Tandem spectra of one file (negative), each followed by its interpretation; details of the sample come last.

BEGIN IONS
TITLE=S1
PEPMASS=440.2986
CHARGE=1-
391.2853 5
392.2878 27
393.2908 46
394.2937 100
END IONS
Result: No annotation. tR 5.0 min. Energy setting: 30.

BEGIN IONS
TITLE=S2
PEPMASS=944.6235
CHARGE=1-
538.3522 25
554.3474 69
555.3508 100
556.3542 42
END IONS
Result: No annotation. tR 5.1 min. Energy setting: 30.

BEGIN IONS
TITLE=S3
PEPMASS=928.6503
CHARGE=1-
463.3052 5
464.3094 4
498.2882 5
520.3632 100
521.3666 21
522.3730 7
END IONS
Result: Not annotated. tR 4.8 min. Energy setting: 30.

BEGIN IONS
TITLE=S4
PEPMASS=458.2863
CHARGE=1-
104.0351 19 C3H6NO3-
226.2174 13 C14H28NO-
283.2387 12 C16H31N2O2-
323.2319 10
341.2443 14 C18H33N2O4-
366.2754 47 C20H36N3O3- (C2H4O4 lost)
384.2860 13 C20H38N3O4- (C2H2O3 lost)
398.2651 100 C20H36N3O5- (C2H4O2 lost)
428.2757 49 C21H38N3O6- (CH2O lost)
458.2885 22 C22H40N3O7- (precursor)
END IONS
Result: The ion is C22H40N3O7-. Likely class: Polypeptides. tR 5.3 min. Energy setting: 30.

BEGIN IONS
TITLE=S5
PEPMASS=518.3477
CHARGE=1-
130.0871 8 C6H12NO2-
474.3586 1 C29H48NO4- (CO2 lost)
518.3470 100 C30H48NO6- (precursor)
END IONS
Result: Likely formula C30H49NO6 ([M-H]-, ion C30H48NO6-). Likely class: Steroids and steroid derivatives. tR 4.8 min. Energy setting: 30.

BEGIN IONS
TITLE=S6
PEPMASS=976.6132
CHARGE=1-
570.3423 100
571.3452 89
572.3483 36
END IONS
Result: Not annotated. tR 4.7 min. Energy setting: 30.

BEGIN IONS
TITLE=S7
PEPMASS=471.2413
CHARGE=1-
61.9882 1
96.9600 1 HO4S-
471.2400 100 C24H39O7S- (precursor)
END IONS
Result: The ion is C24H39O7S-. Likely class: Steroids and steroid derivatives. tR 4.6 min. Energy setting: 30.

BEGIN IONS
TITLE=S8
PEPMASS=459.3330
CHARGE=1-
51.0380 4
129.1031 4 C6H13N2O-
131.0823 41 C5H11N2O2-
156.0774 6 C6H10N3O2-
173.1041 82 C6H13N4O2-
259.2419 5
391.2846 14
417.3112 78 C25H41N2O3- (CH2N2 lost)
442.3070 8 C26H40N3O3- (NH3 lost)
459.3344 100 C26H43N4O3- (precursor)
END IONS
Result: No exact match. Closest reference: Arg-DCA, CC(CCC(=O)NC(CCCN=C(N)N)C(=O)O)C1CCC2C3CCC4CC(O)CCC4(C)C3CC(O)C12C ([M-H]- 547.3865), shifted by -88.0524 (-C4H8O2). (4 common, 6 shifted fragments) Likely C26H44N4O3, observed as [M-H]-. The scaffold is a hypothesis. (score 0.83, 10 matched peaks). tR 5.1 min. Energy setting: 30.

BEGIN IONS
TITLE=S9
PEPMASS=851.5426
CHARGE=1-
407.2791 100 C24H39O5-
408.2820 7
443.2557 54 C24H40ClO5-
END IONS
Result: The ion is C48H80ClO10-. This ion alone may not settle the call. tR 4.9 min. Energy setting: 30.

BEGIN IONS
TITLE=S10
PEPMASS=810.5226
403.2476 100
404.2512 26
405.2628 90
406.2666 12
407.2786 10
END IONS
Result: No confident match or formula. tR 4.7 min. Energy setting: 30.

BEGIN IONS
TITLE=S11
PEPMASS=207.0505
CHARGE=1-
59.0138 14 C2H3O2-
59.9023 9
73.0294 43 C3H5O2-
96.9601 44
125.8729 24
127.8707 49
133.0505 19 C5H9O4- (C2H2O3 lost)
161.0454 100 C6H9O5- (CH2O2 lost)
162.8386 12
163.8463 20
END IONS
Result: The ion is C7H11O7-. tR 5.3 min. Energy setting: 30.

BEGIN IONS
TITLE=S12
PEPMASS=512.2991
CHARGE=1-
96.9599 11
224.0689 10 C7H15NO5P-
227.2012 100 C14H27O2-
452.2772 39 C21H43NO7P- (C2H4O2 lost)
END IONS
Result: [M+HCOO]- of LPC 14:0, C22H46NO7P (rule-based lipid annotation). tR 5.2 min. Energy setting: 30.

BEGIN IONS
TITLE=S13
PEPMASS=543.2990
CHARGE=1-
63.9623 7
78.9858 67 CH3O2S-
87.0087 7 C3H3O3-
499.2719 10 C26H43O7S- (C2H4O lost)
543.2988 100 C28H47O8S- (precursor)
END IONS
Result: Formula C28H48O8S ([M-H]-), rings plus double bonds: 5. No structure assigned. tR 4.8 min. Energy setting: 30.

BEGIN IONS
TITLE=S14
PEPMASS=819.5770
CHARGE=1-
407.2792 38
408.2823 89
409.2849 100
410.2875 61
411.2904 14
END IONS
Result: No confident match or formula. tR 4.9 min. Energy setting: 30.

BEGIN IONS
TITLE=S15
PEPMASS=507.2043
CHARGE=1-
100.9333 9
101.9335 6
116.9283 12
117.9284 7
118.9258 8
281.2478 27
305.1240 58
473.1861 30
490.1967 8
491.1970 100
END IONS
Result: Not annotated. tR 4.9 min. Energy setting: 30.

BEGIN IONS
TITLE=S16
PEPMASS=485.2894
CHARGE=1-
53.9219 4
60.9930 3 CHO3-
96.0088 2
283.2390 3
341.2488 2 C23H33O2-
411.2852 1
423.2895 15 C28H39O3- (CH2O3 lost)
441.2996 12 C28H41O4- (CO2 lost)
455.2844 2
485.2870 100 C29H41O6- (precursor)
END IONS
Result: The ion is C29H41O6-. tR 5.2 min. Energy setting: 30.

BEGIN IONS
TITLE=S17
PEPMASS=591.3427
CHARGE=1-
203.0821 9 C11H11N2O2-
462.2849 5 C26H40NO6-
547.3534 2 C34H47N2O4- (CO2 lost)
591.3419 100 C35H47N2O6- (precursor)
END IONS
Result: Likely formula C35H48N2O6 ([M-H]-, ion C35H47N2O6-). Likely class: Steroids and steroid derivatives. tR 4.8 min. Energy setting: 30.
Structure candidates for C35H48N2O6 [M-H]-, most likely first: CC(CCC(=O)NC(Cc1c[nH]c2ccccc12)C(=O)O)C1CCC2C3C(O)CC4CC(O)CCC4(C)C3CC(=O)C12C (in silico) 0.10; CC(CCC(=O)NC(Cc1c[nH]c2ccccc12)C(=O)O)C1CCC2C3C(=O)C(O)C4CC(O)CCC4(C)C3CCC12C (in silico) 0.03; not listed 0.87

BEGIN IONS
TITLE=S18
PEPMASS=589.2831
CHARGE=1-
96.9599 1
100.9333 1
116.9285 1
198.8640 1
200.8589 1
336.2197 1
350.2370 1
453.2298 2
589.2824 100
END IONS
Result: No confident match or formula. tR 5.1 min. Energy setting: 30.

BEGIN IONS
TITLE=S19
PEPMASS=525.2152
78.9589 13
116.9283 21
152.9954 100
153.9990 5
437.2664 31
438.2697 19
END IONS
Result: Not annotated. tR 5.1 min. Energy setting: 30.

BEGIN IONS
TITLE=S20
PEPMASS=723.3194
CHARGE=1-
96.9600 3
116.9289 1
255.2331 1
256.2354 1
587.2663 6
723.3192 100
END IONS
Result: Not annotated. tR 5.2 min. Energy setting: 30.

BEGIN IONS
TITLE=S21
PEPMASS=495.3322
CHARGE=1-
449.3264 100 C27H45O5- (CH2O2 lost)
END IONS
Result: The ion is C28H47O7-. Likely class: Steroids and steroid derivatives. tR 5.2 min. Energy setting: 30.

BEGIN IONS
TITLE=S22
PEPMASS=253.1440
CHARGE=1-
73.0294 5 C3H5O2-
191.1439 5 C13H19O- (CH2O3 lost)
209.1542 100 C13H21O2- (CO2 lost)
253.1445 26 C14H21O4- (precursor)
END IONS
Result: Likely formula C14H22O4 ([M-H]-, ion C14H21O4-). tR 4.7 min. Energy setting: 30.
Structure candidates for C14H22O4 [M-H]-, most likely first: 6-methyl-2-(4-methylpent-3-enyl)hept-2-enedioic acid, CC(C)=CCCC(=CCCC(C)C(=O)O)C(=O)O 0.09; CC(=CCCC(C)C(=O)O)CCC=C(C)C(=O)O (in silico) 0.09; 2,4,7,9-tetramethyldeca-2,8-dienedioic acid, CC(=CC(C)CCC(C)C=C(C)C(=O)O)C(=O)O 0.04; not listed 0.78

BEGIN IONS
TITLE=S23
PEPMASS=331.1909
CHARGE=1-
149.0605 100 C9H9O2-
272.1780 20 C18H24O2-•
287.2010 42 C19H27O2- (CO2 lost)
331.1927 8 C20H27O4- (precursor)
END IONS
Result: Likely formula C20H28O4 ([M-H]-, ion C20H27O4-). tR 5.3 min. Energy setting: 30.
Structure candidates for C20H28O4 [M-H]-, most likely first: 7'-carboxy-gamma-tocotrienol, CC(=CCCC1(C)CCc2cc(O)c(C)c(C)c2O1)CCC(=O)O 0.39; CCOC(=O)C(C)=CCCC1(C)CCc2cc(O)c(C)c(C)c2O1 0.20; CC(C)=CCc1c(O)c(C)c(C)c2c1CCC(C)(CCC(=O)O)O2 0.04; not listed 0.37

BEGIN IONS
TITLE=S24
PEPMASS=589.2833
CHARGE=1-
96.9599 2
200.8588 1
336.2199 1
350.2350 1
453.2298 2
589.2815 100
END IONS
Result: Unknown. tR 5.3 min. Energy setting: 30.

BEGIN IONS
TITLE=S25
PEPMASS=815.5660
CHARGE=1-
407.2783 100 C24H39O5-
END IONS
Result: The ion is C48H79O10-. Likely class: Steroids and steroid derivatives. tR 5.0 min. Energy setting: 30.

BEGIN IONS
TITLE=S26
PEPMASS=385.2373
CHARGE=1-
323.2367 1 C23H31O- (CH2O3 lost)
341.2476 4 C23H33O2- (CO2 lost)
367.2272 1 C24H31O3- (H2O lost)
385.2369 100 C24H33O4- (precursor)
END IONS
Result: Likely formula C24H34O4 ([M-H]-, ion C24H33O4-). tR 5.0 min. Energy setting: 30.
Structure candidates for C24H34O4 [M-H]-, most likely first: 12alpha-hydroxy-3-oxochola-4,6-dien-24-oate, CC(CCC(=O)O)C1CCC2C3C=CC4=CC(=O)CCC4(C)C3CC(O)C12C 0.11; not listed 0.89

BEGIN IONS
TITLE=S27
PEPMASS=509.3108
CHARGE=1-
281.2478 9 C18H33O2-
305.1240 42 C13H21O8-
417.3010 6 C26H41O4- (C2H4O4 lost)
427.2849 8 C27H39O4- (CH6O4 lost)
432.3094 8
463.3051 100 C27H43O6- (CH2O2 lost)
464.3084 5
END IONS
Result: The ion is C28H45O8-. Likely class: Steroids and steroid derivatives. tR 4.8 min. Energy setting: 30.

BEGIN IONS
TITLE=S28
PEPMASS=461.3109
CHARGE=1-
91.0399 4 C3H7O3-
112.9372 1
295.2272 11 C18H31O3-
304.2632 2
336.2355 3
369.2637 3 C21H37O5- (C3H8O3 lost)
382.2413 1
393.2929 1
443.2986 1
461.3109 100 C24H45O8- (precursor)
END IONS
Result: The ion is C24H45O8-. tR 5.0 min. Energy setting: 30.

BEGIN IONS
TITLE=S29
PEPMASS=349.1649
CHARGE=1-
96.9602 4
136.0522 6 C8H8O2-•
149.0607 8 C9H9O2-
193.0502 25 C10H9O4-
193.0712 2 C7H13O6-
259.1007 2
261.1859 5 C17H25O2- (C2O4 lost)
290.1517 2
305.1753 35 C18H25O4- (CO2 lost)
349.1647 100 C19H25O6- (precursor)
END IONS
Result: Likely formula C19H26O6 ([M-H]-, ion C19H25O6-). tR 5.2 min. Energy setting: 30.

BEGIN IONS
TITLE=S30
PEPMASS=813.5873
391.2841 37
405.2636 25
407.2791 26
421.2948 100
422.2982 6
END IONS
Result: No confident match or formula. tR 5.2 min. Energy setting: 30.

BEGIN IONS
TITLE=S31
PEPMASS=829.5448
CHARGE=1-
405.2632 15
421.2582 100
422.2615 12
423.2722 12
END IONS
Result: No confident match or formula. tR 4.8 min. Energy setting: 30.

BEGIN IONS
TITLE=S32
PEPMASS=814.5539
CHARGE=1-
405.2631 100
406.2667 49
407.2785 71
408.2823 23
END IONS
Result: No annotation. tR 4.7 min. Energy setting: 30.

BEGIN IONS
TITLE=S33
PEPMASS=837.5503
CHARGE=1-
93.0550 1 C3H9O3-
93.0631 4
407.2792 9 C24H39O5-
429.2595 3
837.5464 100 C48H78NaO10- (precursor)
END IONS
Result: The ion is C48H78NaO10-. This ion alone may not settle the call. tR 4.9 min. Energy setting: 30.

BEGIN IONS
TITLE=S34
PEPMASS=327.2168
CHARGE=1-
247.2065 8 C17H27O- (CH4O4 lost)
265.2169 12 C17H29O2- (CH2O3 lost)
291.1962 4 C18H27O3- (2 H2O lost)
309.2065 35 C18H29O4- (H2O lost)
327.2172 100 C18H31O5- (precursor)
END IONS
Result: Likely formula C18H32O5 ([M-H]-, ion C18H31O5-). tR 5.0 min. Energy setting: 30.

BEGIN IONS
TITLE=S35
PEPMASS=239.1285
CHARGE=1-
101.0607 6 C5H9O2-
154.0632 30 C8H10O3-•
167.1443 8 C11H19O- (C2O3 lost)
195.1387 100 C12H19O2- (CO2 lost)
END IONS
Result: Likely formula C13H20O4 ([M-H]-, ion C13H19O4-). tR 5.2 min. Energy setting: 30.
Structure candidates for C13H20O4 [M-H]-, most likely first: CC(C)CC(=O)C1=C(O)C(CC(C)C)OC1=O 0.07; CC(C)(C)C(=O)C1(O)OC(=O)C=C1C(C)(C)C (in silico) 0.07; not listed 0.86

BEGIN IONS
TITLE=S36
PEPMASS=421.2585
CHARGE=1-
80.9651 2
373.2368 3 C23H33O4- (CH4O2 lost)
375.2529 6 C23H35O4- (CH2O2 lost)
377.2684 6 C23H37O4- (CO2 lost)
403.2479 17 C24H35O5- (H2O lost)
418.3029 1
419.3072 1
421.2578 100 C24H37O6- (precursor)
END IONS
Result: The ion is C24H37O6-. tR 4.8 min. Energy setting: 30.

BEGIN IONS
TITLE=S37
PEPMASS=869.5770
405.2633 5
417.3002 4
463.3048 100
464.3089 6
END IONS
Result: Unknown. tR 4.8 min. Energy setting: 30.

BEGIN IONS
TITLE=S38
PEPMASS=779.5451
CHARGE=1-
389.2681 100 C24H37O4-
390.2716 4
407.2791 5 C24H39O5-
END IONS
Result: The ion is C48H75O8-. Likely class: Steroids and steroid derivatives. tR 5.1 min. Energy setting: 30.

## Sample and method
Source: Mus musculus
MS platform: Thermo Orbitrap Exploris 120
Preparation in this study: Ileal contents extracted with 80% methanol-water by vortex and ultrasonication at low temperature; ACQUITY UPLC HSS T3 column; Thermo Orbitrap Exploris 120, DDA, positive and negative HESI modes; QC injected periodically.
Run details: material: ileal contents; time: 8 weeks; treatment: saline control (gavage); strain: C57BL/6J; dose: 0 mg/kg; extract: 80% methanol-water
Study: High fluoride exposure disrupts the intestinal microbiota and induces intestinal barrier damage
